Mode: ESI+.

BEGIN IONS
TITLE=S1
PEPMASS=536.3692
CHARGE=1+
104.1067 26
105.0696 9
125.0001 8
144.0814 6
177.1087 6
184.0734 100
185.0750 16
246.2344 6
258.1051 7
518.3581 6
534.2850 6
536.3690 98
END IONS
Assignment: Fragments are those of a lysophosphatidylcholine. Mass fits LPC 19:1, C27H54NO7P, as [M+H]+. Retention time: 6.1 min.
Assigned peaks: 104.1067 C5H14NO+ | 105.0696 C8H9+ | 125.0001 C2H6O4P+ | 144.0814 C10H10N+ | 184.0734 C5H15NO4P+ | 536.3690 C27H55NO7P+ precursor

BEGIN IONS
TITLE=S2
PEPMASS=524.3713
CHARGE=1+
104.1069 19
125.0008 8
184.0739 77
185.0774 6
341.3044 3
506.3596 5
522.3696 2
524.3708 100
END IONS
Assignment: LPC 18:0, C26H54NO7P, [M+H]+; lysophosphatidylcholine by its class-specific fragments. Retention time: 6.4 min.
Assigned peaks: 104.1069 C5H14NO+ | 125.0008 C2H6O4P+ | 184.0739 C5H15NO4P+ | 506.3596 C26H53NO6P+ (loss of H2O) | 524.3708 C26H55NO7P+ precursor

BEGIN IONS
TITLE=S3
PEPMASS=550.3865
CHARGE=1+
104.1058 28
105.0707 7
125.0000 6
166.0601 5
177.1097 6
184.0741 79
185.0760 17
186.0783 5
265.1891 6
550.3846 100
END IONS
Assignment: lysophosphatidylcholine; LPC 20:1; C28H56NO7P; [M+H]+. Retention time: 6.7 min.
Assigned peaks: 105.0707 C8H9+ | 125.0000 C2H6O4P+ | 184.0741 C5H15NO4P+ | 550.3846 C28H57NO7P+ precursor

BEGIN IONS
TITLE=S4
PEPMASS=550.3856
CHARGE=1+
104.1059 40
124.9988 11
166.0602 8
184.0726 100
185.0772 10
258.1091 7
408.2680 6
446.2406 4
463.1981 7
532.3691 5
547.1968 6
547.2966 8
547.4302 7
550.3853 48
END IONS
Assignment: LPC 20:1, C28H56NO7P, [M+H]+; lysophosphatidylcholine by its class-specific fragments. Retention time: 6.7 min.
Assigned peaks: 184.0726 C5H15NO4P+ | 258.1091 C8H21NO6P+ | 550.3853 C28H57NO7P+ precursor

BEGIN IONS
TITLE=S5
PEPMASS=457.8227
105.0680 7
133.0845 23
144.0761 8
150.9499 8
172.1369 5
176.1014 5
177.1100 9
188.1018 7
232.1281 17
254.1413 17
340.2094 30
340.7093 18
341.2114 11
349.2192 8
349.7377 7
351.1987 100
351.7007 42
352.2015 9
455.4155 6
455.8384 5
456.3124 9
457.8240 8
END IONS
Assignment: No annotation. Retention time: 7.3 min.

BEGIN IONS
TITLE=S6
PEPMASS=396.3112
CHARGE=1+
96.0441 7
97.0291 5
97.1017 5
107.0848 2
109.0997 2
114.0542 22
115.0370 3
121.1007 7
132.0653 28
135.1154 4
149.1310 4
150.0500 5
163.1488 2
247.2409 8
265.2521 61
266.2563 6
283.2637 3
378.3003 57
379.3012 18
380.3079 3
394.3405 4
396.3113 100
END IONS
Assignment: Composition C23H42NO4+; not identified further. Retention time: 8.1 min.
Assigned peaks: 96.0441 C5H6NO+ | 97.0291 C5H5O2+ | 97.1017 C7H13+ | 114.0542 C5H8NO2+ | 121.1007 C9H13+ | 132.0653 C5H10NO3+ | 265.2521 C18H33O+ | 283.2637 C18H35O2+ | 378.3003 C23H40NO3+ (loss of H2O) | 396.3113 C23H42NO4+ precursor

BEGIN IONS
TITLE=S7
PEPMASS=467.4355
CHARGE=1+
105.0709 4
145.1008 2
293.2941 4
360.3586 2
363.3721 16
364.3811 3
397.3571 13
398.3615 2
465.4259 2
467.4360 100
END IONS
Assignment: C32H55N2+; most likely C32H55N2 as [M]+. No structure assigned. Likely class: Azoles. Retention time: 9.6 min.
Assigned peaks: 145.1008 C11H13+ | 293.2941 C19H37N2+ | 363.3721 C24H47N2+ | 397.3571 C27H45N2+ (loss of C5H10) | 467.4360 C32H55N2+ precursor
Ranked candidates for C32H55N2 [M]+: 0.21 CCCCCCCCCCCCCCCCc1n(CCCCC)cc[n+]1CCc1ccccc1 (in silico) | 0.79 other

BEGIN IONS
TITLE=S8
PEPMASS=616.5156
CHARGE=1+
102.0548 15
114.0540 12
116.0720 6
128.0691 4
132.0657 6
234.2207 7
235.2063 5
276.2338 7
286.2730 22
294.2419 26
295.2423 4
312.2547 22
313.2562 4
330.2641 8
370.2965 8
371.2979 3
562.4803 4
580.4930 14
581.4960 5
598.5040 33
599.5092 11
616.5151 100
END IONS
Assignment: C35H70NO7+; most likely C35H69NO7 as [M+H]+. No structure assigned. Retention time: 10.3 min.
Assigned peaks: 102.0548 C4H8NO2+ | 114.0540 C5H8NO2+ | 132.0657 C5H10NO3+ | 234.2207 C16H28N+ | 235.2063 C16H27O+ | 286.2730 C17H36NO2+ | 294.2419 C18H32NO2+ | 312.2547 C18H34NO3+ | 330.2641 C18H36NO4+ | 370.2965 C21H40NO4+ | 580.4930 C35H66NO5+ (loss of 2 H2O) | 598.5040 C35H68NO6+ (loss of H2O) | 616.5151 C35H70NO7+ precursor

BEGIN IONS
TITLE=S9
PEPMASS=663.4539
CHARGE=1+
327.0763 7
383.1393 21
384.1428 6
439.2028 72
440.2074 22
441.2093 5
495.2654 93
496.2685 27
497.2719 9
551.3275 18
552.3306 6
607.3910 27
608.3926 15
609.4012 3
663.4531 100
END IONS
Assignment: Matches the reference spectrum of Tris(2,4-di-tert-butylphenyl)phosphate. Formula C42H63O4P, ion [M+H]+, structure CC(C)(C)c1ccc(OP(=O)(Oc2ccc(C(C)(C)C)cc2C(C)(C)C)Oc2ccc(C(C)(C)C)cc2C(C)(C)C)c(C(C)(C)C)c1. Retention time: 11.3 min.
Assigned peaks: 383.1393 C22H24O4P+ | 439.2028 C26H32O4P+ | 495.2654 C30H40O4P+ | 551.3275 C34H48O4P+ | 607.3910 C38H56O4P+ (loss of C4H8) | 663.4531 C42H64O4P+ precursor

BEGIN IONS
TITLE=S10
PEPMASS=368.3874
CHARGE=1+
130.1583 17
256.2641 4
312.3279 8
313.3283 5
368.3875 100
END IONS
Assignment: C24H50NO+; most likely C24H49NO as [M+H]+. No structure assigned. Retention time: 11.4 min.
Assigned peaks: 130.1583 C8H20N+ | 256.2641 C16H34NO+ | 368.3875 C24H50NO+ precursor
Ranked candidates for C24H49NO [M+H]+: 0.29 N,N-dibutylhexadecanamide, CCCCCCCCCCCCCCCC(=O)N(CCCC)CCCC | 0.10 CCCCCCCCCCCCCCCC(=O)N(CC(C)C)CC(C)C (in silico) | 0.61 other

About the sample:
Source: Cyanobacteria
Mass spectrometer: maXis
Study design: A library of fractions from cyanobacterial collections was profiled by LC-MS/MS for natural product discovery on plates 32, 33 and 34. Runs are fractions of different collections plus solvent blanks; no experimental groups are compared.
Study: Cyanobacteria Plate 32 33 34
